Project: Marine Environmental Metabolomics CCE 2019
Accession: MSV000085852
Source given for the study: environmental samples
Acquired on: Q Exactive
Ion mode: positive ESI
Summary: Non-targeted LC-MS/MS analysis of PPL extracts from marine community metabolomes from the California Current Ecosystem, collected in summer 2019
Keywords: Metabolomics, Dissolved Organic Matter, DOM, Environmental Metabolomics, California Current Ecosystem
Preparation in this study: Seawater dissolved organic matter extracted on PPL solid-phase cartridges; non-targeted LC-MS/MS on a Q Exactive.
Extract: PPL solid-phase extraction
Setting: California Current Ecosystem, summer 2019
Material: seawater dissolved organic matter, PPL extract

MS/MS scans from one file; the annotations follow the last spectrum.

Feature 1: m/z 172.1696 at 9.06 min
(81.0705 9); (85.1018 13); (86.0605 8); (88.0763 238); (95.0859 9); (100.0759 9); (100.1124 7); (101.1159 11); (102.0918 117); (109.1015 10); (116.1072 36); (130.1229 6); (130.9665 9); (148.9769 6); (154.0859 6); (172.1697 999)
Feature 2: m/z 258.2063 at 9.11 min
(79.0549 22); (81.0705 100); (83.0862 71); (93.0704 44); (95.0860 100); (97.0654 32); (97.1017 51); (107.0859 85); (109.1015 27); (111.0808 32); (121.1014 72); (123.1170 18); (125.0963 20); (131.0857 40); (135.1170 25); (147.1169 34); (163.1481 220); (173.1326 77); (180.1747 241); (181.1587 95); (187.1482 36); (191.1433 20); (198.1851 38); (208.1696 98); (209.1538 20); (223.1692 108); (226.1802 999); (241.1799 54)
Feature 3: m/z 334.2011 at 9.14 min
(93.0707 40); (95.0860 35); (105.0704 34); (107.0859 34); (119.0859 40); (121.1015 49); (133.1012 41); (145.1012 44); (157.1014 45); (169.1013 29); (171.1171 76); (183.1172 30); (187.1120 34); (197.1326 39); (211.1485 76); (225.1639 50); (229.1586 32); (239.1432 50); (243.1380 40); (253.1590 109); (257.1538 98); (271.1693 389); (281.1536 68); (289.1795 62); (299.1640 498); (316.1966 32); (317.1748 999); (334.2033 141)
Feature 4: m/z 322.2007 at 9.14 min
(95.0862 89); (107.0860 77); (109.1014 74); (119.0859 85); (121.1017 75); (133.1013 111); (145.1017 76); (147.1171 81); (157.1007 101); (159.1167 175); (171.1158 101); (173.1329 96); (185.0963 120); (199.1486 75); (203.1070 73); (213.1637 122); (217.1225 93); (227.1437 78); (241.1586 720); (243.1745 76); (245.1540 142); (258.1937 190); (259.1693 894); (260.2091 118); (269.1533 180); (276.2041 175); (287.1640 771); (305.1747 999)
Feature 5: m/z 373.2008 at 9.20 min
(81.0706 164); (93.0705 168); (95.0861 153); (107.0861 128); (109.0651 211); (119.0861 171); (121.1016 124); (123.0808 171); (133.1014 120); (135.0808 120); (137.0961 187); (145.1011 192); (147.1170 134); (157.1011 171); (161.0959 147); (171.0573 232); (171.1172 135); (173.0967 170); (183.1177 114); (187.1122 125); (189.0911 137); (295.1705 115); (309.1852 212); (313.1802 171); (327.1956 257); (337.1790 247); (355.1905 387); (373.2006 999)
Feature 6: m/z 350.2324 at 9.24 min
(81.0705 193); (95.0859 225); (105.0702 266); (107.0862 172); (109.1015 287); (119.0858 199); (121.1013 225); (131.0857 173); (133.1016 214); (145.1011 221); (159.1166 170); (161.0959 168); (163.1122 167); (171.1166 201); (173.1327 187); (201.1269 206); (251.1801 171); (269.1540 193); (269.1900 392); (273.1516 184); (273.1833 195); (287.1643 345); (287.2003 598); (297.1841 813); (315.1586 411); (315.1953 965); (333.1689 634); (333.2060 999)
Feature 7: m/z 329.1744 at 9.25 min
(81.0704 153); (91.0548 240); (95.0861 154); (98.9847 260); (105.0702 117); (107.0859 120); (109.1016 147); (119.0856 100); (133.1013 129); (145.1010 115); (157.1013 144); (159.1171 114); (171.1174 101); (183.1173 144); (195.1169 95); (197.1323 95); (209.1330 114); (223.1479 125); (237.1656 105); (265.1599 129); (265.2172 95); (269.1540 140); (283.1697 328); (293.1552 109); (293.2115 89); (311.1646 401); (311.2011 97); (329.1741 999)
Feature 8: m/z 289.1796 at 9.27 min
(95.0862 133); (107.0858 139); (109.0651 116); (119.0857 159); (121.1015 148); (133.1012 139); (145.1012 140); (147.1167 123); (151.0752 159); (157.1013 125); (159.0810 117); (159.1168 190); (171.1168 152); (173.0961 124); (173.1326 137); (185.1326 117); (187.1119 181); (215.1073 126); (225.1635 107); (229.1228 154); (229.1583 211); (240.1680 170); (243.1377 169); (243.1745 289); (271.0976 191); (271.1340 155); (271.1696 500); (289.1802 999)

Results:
1 (172.1696): C10H22NO+; most likely C10H21NO as [M+H]+. No structure assigned.
Ranked candidates for C10H21NO [M+H]+: Decanamide, CCCCCCCCCC(N)=O (12%); N,N-Dimethyloctanamide, CCCCCCCC(=O)N(C)C (7%); other (81%)
2 (258.2063): The ion is C14H28NO3+.
3 (334.2011): C19H28NO4+; most likely C19H24O4 as [M+NH4]+. No structure assigned.
4 (322.2007): Main product ions: 305.1747 C18H25O4+, 259.1693 C17H23O2+. C18H28NO4+; most likely C18H24O4 as [M+NH4]+. No structure assigned.
Ranked candidates for C18H24O4 [M+NH4]+: C=C1CCC(C2CC(=O)OC2=O)C(=O)CCC2C1CC2(C)C (12%); CC(C)=C1C(=O)OC2CCC3C(=C(C)C)C(=O)OC3CCC12 (4%); other (84%)
5 (373.2008): The ion is C22H29O5+.
6 (350.2324): Peaks explained: 333.2060 C20H29O4+, 287.1643 C18H23O3+, 269.1900 C19H25O+. C20H32NO4+; most likely C20H28O4 as [M+NH4]+. No structure assigned.
7 (329.1744): The ion is C20H25O4+.
8 (289.1796): Assigned ions: 271.1696 C18H23O2+, 243.1745 C17H23O+, 187.1119 C13H15O+, 159.1168 C12H15+. The ion is C18H25O3+.
